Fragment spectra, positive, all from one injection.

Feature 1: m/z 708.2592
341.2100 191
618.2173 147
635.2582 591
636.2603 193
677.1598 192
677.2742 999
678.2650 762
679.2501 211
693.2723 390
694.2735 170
No confident match or formula. tR 21.8 min.

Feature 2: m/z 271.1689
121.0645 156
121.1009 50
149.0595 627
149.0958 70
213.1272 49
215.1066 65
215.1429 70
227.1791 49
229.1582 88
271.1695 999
Composition C18H23O2+; not identified further. Confidence 1.00. tR 19.6 min.
Annotated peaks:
m/z 121.0645 C8H9O+
m/z 121.1009 C9H13+
m/z 149.0595 C9H9O2+
m/z 149.0958 C10H13O+
m/z 213.1272 C15H17O+ (C3H6O lost)
m/z 215.1066 C14H15O2+ (C4H8 lost)
m/z 215.1429 C15H19O+ (C3H4O lost)
m/z 227.1791 C17H23+ (CO2 lost)
m/z 229.1582 C16H21O+ (C2H2O lost)
m/z 271.1695 precursor

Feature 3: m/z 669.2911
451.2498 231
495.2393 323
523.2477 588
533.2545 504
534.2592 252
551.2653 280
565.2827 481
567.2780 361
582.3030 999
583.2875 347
No annotation. tR 21.0 min.

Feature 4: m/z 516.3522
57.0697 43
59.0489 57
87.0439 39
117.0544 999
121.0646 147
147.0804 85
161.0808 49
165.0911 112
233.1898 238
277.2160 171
Ion C27H50NO8+, likely [M+NH4]+ of C27H46O8; structure open. Likely class: Benzene and substituted derivatives. Confidence 0.99. tR 19.7 min.
Annotated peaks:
m/z 57.0697 C4H9+
m/z 59.0489 C3H7O+
m/z 117.0544 C5H9O3+
m/z 121.0646 C8H9O+
m/z 147.0804 C10H11O+
m/z 161.0808 C7H13O4+
m/z 165.0911 C10H13O2+
m/z 233.1898 C16H25O+
m/z 277.2160 C18H29O2+
Candidates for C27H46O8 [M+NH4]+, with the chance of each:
23% COC(=O)COCCOCCOCCOCCOCCOc1ccc(C(C)(C)CC(C)(C)C)cc1 (in silico)
77% not listed

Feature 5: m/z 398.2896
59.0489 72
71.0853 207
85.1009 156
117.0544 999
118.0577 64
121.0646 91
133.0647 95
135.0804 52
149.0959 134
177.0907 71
Ion C22H40NO5+, likely [M+NH4]+ of C22H36O5; structure open. Confidence 0.96. tR 20.5 min.
Annotated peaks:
m/z 59.0489 C3H7O+
m/z 71.0853 C5H11+
m/z 85.1009 C6H13+
m/z 117.0544 C5H9O3+
m/z 121.0646 C8H9O+
m/z 133.0647 C9H9O+
m/z 135.0804 C9H11O+
m/z 149.0959 C10H13O+
m/z 177.0907 C11H13O2+

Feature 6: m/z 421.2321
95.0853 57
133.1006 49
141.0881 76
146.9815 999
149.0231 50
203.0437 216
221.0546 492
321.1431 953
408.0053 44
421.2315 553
Ion C18H39NaO7P+, likely [M+Na]+ of C18H39O7P; structure open. Likely class: Organic phosphoric acids and derivatives. Confidence 1.00. tR 18.9 min.
Annotated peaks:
m/z 95.0853 C7H11+
m/z 133.1006 C10H13+
m/z 141.0881 C6H14NaO2+
m/z 146.9815 C2H5NaO4P+
m/z 203.0437 C6H13NaO4P+
m/z 221.0546 C6H15NaO5P+
m/z 321.1431 C12H27NaO6P+
m/z 421.2315 precursor
Candidates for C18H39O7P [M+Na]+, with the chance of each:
17% Tri(butoxyethyl)phosphate, CCCCOCCOP(=O)(OCCOCCCC)OCCOCCCC
83% not listed

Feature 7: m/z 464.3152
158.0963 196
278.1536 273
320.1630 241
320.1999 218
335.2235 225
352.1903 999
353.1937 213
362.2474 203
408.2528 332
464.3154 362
Composition C30H42NO3+; not identified further. Confidence 0.92. tR 21.2 min.
Annotated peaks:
m/z 158.0963 C11H12N+
m/z 278.1536 C19H20NO+
m/z 320.1630 C21H22NO2+
m/z 320.1999 C22H26NO+
m/z 335.2235 C23H29NO+•
m/z 352.1903 C22H26NO3+
m/z 362.2474 C25H32NO+
m/z 408.2528 C26H34NO3+ (C4H8 lost)
m/z 464.3154 precursor

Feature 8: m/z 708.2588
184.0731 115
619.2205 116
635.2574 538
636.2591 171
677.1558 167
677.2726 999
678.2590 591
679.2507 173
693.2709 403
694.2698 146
No confident match or formula. tR 21.7 min.

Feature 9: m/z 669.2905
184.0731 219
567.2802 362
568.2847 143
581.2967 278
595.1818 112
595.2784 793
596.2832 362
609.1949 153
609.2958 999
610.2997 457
No confident match or formula. tR 19.1 min.

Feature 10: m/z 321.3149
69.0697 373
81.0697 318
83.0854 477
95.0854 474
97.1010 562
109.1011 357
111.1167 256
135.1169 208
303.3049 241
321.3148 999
Composition C22H41O+; not identified further. Likely class: Fatty Acyls. Confidence 1.00. tR 22.2 min.
Annotated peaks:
m/z 69.0697 C5H9+
m/z 81.0697 C6H9+
m/z 83.0854 C6H11+
m/z 95.0854 C7H11+
m/z 97.1010 C7H13+
m/z 109.1011 C8H13+
m/z 111.1167 C8H15+
m/z 135.1169 C10H15+
m/z 303.3049 C22H39+ (H2O lost)
m/z 321.3148 precursor

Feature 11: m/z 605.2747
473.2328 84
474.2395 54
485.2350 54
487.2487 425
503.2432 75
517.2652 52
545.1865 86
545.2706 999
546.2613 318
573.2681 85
No confident match or formula. tR 21.8 min.

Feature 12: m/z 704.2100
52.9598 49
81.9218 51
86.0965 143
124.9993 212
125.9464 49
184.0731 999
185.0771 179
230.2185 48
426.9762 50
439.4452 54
Unknown. tR 22.3 min.

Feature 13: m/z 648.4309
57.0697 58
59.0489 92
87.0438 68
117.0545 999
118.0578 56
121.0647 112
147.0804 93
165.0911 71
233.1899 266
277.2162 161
Ion C33H62NO11+, likely [M+NH4]+ of C33H58O11; structure open. Likely class: Benzene and substituted derivatives. Confidence 1.00. tR 19.6 min.
Annotated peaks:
m/z 57.0697 C4H9+
m/z 59.0489 C3H7O+
m/z 87.0438 C4H7O2+
m/z 117.0545 C5H9O3+
m/z 121.0647 C8H9O+
m/z 147.0804 C10H11O+
m/z 165.0911 C10H13O2+
m/z 233.1899 C16H25O+
m/z 277.2162 C18H29O2+
Candidates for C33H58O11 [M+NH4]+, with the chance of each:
19% COC(=O)COCCOCCOCCOCCOCCOCCOCCOCCOc1ccc(C(C)(C)CC(C)(C)C)cc1 (in silico)
4% CCCCCCCCc1ccc(OCCOCCOCCOCCOCCOCCOCCOCCOCC(=O)OC)cc1
77% not listed

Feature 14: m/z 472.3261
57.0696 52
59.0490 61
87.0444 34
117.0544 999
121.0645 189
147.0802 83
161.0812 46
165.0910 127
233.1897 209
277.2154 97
Ion C25H46NO7+, likely [M+NH4]+ of C25H42O7; structure open. Likely class: Benzene and substituted derivatives. Confidence 0.97. tR 19.8 min.
Annotated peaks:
m/z 57.0696 C4H9+
m/z 59.0490 C3H7O+
m/z 117.0544 C5H9O3+
m/z 121.0645 C8H9O+
m/z 147.0802 C10H11O+
m/z 161.0812 C7H13O4+
m/z 165.0910 C10H13O2+
m/z 233.1897 C16H25O+
m/z 277.2154 C18H29O2+
Candidates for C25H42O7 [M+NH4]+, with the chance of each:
21% COC(=O)COCCOCCOCCOCCOc1ccc(C(C)(C)CC(C)(C)C)cc1 (in silico)
4% CCCCCCCCc1ccc(OCCOCCOCCOCCOCC(=O)OC)cc1
75% not listed

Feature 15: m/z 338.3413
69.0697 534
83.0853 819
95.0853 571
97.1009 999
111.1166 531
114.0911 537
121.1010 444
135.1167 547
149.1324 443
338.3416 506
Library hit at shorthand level: FA 22:1 amide | C22H43NO | [M+H]+. Compound class: fatty acid amide. tR 22.1 min.
Annotated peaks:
m/z 69.0697 C5H9+
m/z 83.0853 C6H11+
m/z 95.0853 C7H11+
m/z 97.1009 C7H13+
m/z 111.1166 C8H15+
m/z 114.0911 C6H12NO+
m/z 121.1010 C9H13+
m/z 135.1167 C10H15+
m/z 149.1324 C11H17+
m/z 338.3416 precursor

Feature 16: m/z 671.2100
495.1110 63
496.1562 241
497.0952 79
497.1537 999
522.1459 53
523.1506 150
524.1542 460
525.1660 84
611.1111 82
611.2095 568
Not annotated. tR 22.0 min.

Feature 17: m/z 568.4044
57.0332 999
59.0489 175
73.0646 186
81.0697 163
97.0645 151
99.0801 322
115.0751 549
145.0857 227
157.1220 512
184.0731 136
Ion C28H58NO10+, likely [M+NH4]+ of C28H54O10; structure open. Confidence 0.96. tR 19.3 min.
Annotated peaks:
m/z 57.0332 C3H5O+
m/z 59.0489 C3H7O+
m/z 73.0646 C4H9O+
m/z 81.0697 C6H9+
m/z 97.0645 C6H9O+
m/z 99.0801 C6H11O+
m/z 115.0751 C6H11O2+
m/z 145.0857 C7H13O3+
m/z 157.1220 C9H17O2+
m/z 184.0731 C9H12O4+•

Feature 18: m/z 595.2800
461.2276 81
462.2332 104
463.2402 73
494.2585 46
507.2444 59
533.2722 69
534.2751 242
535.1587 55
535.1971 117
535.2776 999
Unassigned. tR 21.1 min.

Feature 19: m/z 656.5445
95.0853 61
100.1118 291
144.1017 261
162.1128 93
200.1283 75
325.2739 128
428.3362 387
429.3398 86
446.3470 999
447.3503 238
Lipid: DGTS 28:0 (C38H73NO7, [M+H]+). tR 20.6 min.
Annotated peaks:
m/z 95.0853 C7H11+
m/z 100.1118 C6H14N+
m/z 144.1017 C7H14NO2+
m/z 162.1128 C7H16NO3+
m/z 200.1283 C10H18NO3+
m/z 325.2739 C20H37O3+
m/z 428.3362 C24H46NO5+
m/z 446.3470 C24H48NO6+

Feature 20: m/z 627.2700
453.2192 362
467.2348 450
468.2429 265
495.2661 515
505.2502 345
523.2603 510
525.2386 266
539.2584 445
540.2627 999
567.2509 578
Unknown. tR 20.8 min.

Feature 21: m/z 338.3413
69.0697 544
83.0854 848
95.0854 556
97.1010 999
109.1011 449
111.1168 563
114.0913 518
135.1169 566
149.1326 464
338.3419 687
FA 22:1 amide, C22H43NO, [M+H]+ (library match). (fatty acid amide). tR 22.1 min.
Annotated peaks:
m/z 69.0697 C5H9+
m/z 83.0854 C6H11+
m/z 95.0854 C7H11+
m/z 97.1010 C7H13+
m/z 109.1011 C8H13+
m/z 111.1168 C8H15+
m/z 114.0913 C6H12NO+
m/z 135.1169 C10H15+
m/z 149.1326 C11H17+
m/z 338.3419 precursor

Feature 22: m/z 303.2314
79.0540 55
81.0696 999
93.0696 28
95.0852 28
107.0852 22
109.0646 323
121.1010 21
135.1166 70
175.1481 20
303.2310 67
Composition C20H31O2+; not identified further. Confidence 0.99. tR 19.9 min.
Annotated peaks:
m/z 79.0540 C6H7+
m/z 81.0696 C6H9+
m/z 109.0646 C7H9O+
m/z 135.1166 C10H15+
m/z 303.2310 precursor

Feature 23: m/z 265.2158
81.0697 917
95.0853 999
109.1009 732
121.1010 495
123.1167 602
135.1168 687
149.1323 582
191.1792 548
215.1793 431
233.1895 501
Composition C17H29O2+; not identified further. Likely class: Fatty Acyls. Confidence 1.00. tR 20.8 min.
Annotated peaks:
m/z 81.0697 C6H9+
m/z 95.0853 C7H11+
m/z 109.1009 C8H13+
m/z 121.1010 C9H13+
m/z 123.1167 C9H15+
m/z 135.1168 C10H15+
m/z 149.1323 C11H17+
m/z 191.1792 C14H23+ (C3H6O2 lost)
m/z 215.1793 C16H23+ (CH6O2 lost)
m/z 233.1895 C16H25O+ (CH4O lost)

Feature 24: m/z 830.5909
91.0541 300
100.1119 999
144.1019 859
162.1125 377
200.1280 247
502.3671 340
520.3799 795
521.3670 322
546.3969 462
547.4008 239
Lipid: DGTS 42:11 (C52H79NO7, [M+H]+). Sum composition; the individual chains are not resolved. tR 20.4 min.
Annotated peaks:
m/z 91.0541 C7H7+
m/z 100.1119 C6H14N+
m/z 144.1019 C7H14NO2+
m/z 162.1125 C7H16NO3+
m/z 200.1280 C10H18NO3+
m/z 502.3671 C34H48NO2+
m/z 547.4008 C36H53NO3+•

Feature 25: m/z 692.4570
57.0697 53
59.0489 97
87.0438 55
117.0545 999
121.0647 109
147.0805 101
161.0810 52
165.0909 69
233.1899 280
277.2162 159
Ion C35H66NO12+, likely [M+NH4]+ of C35H62O12; structure open. Likely class: Benzene and substituted derivatives. Confidence 1.00. tR 19.5 min.
Annotated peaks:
m/z 57.0697 C4H9+
m/z 59.0489 C3H7O+
m/z 87.0438 C4H7O2+
m/z 117.0545 C5H9O3+
m/z 121.0647 C8H9O+
m/z 147.0805 C10H11O+
m/z 161.0810 C7H13O4+
m/z 165.0909 C10H13O2+
m/z 233.1899 C16H25O+
m/z 277.2162 C18H29O2+
Candidates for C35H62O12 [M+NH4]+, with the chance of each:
20% COC(=O)COCCOCCOCCOCCOCCOCCOCCOCCOCCOc1ccc(C(C)(C)CC(C)(C)C)cc1 (in silico)
6% CCCCCCCCc1ccc(OCCOCCOCCOCCOCCOCCOCCOCCOCCOCC(=O)OC)cc1
74% not listed

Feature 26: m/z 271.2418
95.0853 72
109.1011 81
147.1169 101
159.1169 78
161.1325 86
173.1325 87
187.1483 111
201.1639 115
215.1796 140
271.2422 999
Composition C20H31+; not identified further. Confidence 1.00. tR 19.8 min.
Annotated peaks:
m/z 95.0853 C7H11+
m/z 109.1011 C8H13+
m/z 147.1169 C11H15+
m/z 159.1169 C12H15+
m/z 161.1325 C12H17+
m/z 173.1325 C13H17+ (C7H14 lost)
m/z 187.1483 C14H19+ (C6H12 lost)
m/z 201.1639 C15H21+ (C5H10 lost)
m/z 215.1796 C16H23+ (C4H8 lost)
m/z 271.2422 precursor

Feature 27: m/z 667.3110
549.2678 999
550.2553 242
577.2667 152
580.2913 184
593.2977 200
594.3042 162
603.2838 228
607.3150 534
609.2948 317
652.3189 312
No confident match or formula. tR 21.2 min.

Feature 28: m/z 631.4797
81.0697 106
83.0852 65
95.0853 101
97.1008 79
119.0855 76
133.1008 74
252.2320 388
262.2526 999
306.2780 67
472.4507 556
Lipid PE-Cer 32:2;O2 (C34H67N2O6P, [M+H]+); chains and positions are not fixed. Confidence 0.97. tR 21.6 min.
Annotated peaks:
m/z 81.0697 C6H9+
m/z 83.0852 C6H11+
m/z 95.0853 C7H11+
m/z 97.1008 C7H13+
m/z 119.0855 C9H11+
m/z 133.1008 C10H13+
m/z 252.2320 C16H30NO+
m/z 262.2526 C18H32N+
m/z 306.2780 C20H36NO+
m/z 472.4507 C32H58NO+

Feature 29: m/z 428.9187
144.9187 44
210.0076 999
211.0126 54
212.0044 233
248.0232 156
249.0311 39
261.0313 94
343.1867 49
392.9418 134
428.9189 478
Unknown. tR 19.4 min.

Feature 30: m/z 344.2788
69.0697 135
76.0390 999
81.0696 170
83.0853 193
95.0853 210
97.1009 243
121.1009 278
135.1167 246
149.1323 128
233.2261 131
Composition C19H38NO4+; not identified further. Likely class: Carboxylic acids and derivatives. Confidence 1.00. tR 19.3 min.
Annotated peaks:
m/z 69.0697 C5H9+
m/z 76.0390 C2H6NO2+
m/z 81.0696 C6H9+
m/z 83.0853 C6H11+
m/z 95.0853 C7H11+
m/z 97.1009 C7H13+
m/z 121.1009 C9H13+
m/z 135.1167 C10H15+
m/z 149.1323 C11H17+
m/z 233.2261 C17H29+

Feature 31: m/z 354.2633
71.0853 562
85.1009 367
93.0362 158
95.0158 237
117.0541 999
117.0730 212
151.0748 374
Composition C20H36NO4+; not identified further. Confidence 0.99. tR 20.5 min.
Annotated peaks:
m/z 71.0853 C5H11+
m/z 85.1009 C6H13+
m/z 117.0541 C5H9O3+
m/z 151.0748 C9H11O2+

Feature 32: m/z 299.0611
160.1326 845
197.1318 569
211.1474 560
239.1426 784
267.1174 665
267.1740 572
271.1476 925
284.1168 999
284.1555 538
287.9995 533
Unknown. tR 20.3 min.

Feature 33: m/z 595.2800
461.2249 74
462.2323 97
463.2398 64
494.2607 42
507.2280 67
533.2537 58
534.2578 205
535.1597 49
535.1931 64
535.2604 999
No confident match or formula. tR 21.1 min.

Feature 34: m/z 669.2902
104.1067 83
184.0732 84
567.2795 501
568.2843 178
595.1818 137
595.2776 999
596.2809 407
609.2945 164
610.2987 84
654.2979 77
Unassigned. tR 19.1 min.

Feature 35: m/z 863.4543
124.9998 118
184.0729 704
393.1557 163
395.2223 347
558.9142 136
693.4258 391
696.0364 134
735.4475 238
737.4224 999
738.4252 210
Unassigned. tR 21.0 min.

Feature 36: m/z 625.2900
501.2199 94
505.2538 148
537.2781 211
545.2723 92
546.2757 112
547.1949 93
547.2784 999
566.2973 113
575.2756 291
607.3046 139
Unassigned. tR 21.6 min.

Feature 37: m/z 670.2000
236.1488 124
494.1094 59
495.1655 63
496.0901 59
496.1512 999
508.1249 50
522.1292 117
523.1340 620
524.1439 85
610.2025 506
Unassigned. tR 22.1 min.

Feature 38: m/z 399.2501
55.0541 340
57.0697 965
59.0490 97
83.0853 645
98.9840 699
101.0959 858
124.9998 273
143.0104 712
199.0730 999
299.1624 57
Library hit: Tri(butoxyethyl)phosphate; C18H39O7P; [M+H]+; CCCCOCCOP(=O)(OCCOCCCC)OCCOCCCC. Class: Organic acids and derivatives > Organic phosphoric acids and derivatives. tR 18.9 min.
Annotated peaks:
m/z 55.0541 C4H7+
m/z 57.0697 C4H9+
m/z 59.0490 C3H7O+
m/z 83.0853 C6H11+
m/z 98.9840 H4O4P+
m/z 101.0959 C6H13O+
m/z 124.9998 C2H6O4P+
m/z 143.0104 C2H8O5P+
m/z 199.0730 C6H16O5P+
m/z 299.1624 C12H28O6P+

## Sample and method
Source given for the study: environmental samples
Instrument: Q Exactive
Study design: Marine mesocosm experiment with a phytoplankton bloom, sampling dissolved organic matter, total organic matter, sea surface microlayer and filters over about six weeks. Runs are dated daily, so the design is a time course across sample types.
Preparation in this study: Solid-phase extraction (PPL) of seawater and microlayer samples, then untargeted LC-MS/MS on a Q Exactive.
Run details: setting: seaspray mesocosm; extract: solid-phase extraction (PPL); material: total organic matter
Dataset: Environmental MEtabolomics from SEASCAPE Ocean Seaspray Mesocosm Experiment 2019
